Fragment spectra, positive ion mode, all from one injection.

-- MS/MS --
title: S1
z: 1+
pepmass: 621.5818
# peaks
(95.085 2422) C7H11+
(97.101 1354) C7H13+
(109.101 1918) C8H13+
(111.117 818) C8H15+
(123.117 1246) C9H15+
(125.133 230) C9H17+
(137.133 613) C10H17+
(151.148 286) C11H19+
(165.164 128) C12H21+
(179.180 104) C13H23+
(193.196 73)
(249.258 167) C18H33+
(253.253 86)
(263.274 170) C19H35+
(267.269 530) C18H35O+
(281.284 494) C19H37O+
(295.302 53)
(621.582 9999) C40H77O4+ precursor
Assignment: The ion is C40H77O4+. Confidence 1.00. Retention time: 25.3 min.

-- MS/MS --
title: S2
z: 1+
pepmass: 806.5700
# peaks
(184.074 9999) C5H15NO4P+
(476.344 242)
(478.443 384)
(550.326 496)
(552.239 369)
(644.698 204)
(770.631 699)
(788.545 229)
Assignment: [M+H]+ of PC 38:6, C46H80NO8P (rule-based lipid annotation). Retention time: 18.3 min.

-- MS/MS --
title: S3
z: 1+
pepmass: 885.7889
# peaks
(95.086 168) C7H11+
(97.101 94)
(109.101 123) C8H13+
(111.117 68)
(123.117 113) C9H15+
(137.133 65)
(239.238 117) C16H31O+
(267.269 159) C18H35O+
(579.537 2676) C37H71O4+
(580.540 419)
(601.518 2073) C37H70NaO4+
(602.521 299)
(607.568 1260) C39H75O4+
(608.571 189)
(629.549 1030) C39H74NaO4+
(630.555 168)
(885.790 9999) C55H106NaO6+ precursor
Assignment: Likely formula C55H106O6 ([M+Na]+, ion C55H106NaO6+). Confidence 0.99. Retention time: 29.2 min.

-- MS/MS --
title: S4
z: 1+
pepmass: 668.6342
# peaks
(369.351 9999) C27H45+
(407.247 483)
(409.407 356)
(415.988 474)
(425.415 481) C31H53+
(493.437 386)
(526.296 432)
(533.636 618)
(551.186 423)
(553.685 355)
(564.393 529)
(574.724 375)
(584.050 890)
(595.442 517)
(608.874 610)
(610.428 831)
(613.321 672)
(650.464 1043)
(651.210 1343)
(651.988 401)
(659.625 753)
(660.844 1350)
Assignment: CE 18:1, C45H78O2, [M+NH4]+; cholesteryl ester by its class-specific fragments. The chain is known only by its carbons and double bonds. Retention time: 29.0 min.

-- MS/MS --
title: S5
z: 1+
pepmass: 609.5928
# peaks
(282.280 9999) C18H36NO+
(283.264 293)
(310.311 8100) C20H40NO+
(311.295 377)
(325.322 4140) C20H41N2O+
(326.306 1695) C20H40NO2+
(343.333 7333) C20H43N2O2+
(353.354 3637) C22H45N2O+
(354.338 1760) C22H44NO2+
(371.364 5576) C22H47N2O2+
(591.583 3523) C38H75N2O2+ (loss of H2O)
(592.568 1059) C38H74NO3+ (loss of NH3)
(609.594 2138) C38H77N2O3+ precursor
Assignment: Likely formula C38H76N2O3 ([M+H]+, ion C38H77N2O3+). Likely class: Fatty Acyls. Confidence 0.99. Retention time: 22.2 min.

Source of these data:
Source: Homo sapiens
Instrument: LTQ Velos ETD
Preparation in this study: Modified Folch (MPLEx) extraction of 200 µL CSF; lipids reconstituted in methanol, CSH C18 UPLC, Velos-ETD Orbitrap, positive mode, HCD and CID fragmentation.
Clinical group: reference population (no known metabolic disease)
Method: lipidomics LC-MS/MS positive mode
Material: cerebrospinal fluid
Dataset: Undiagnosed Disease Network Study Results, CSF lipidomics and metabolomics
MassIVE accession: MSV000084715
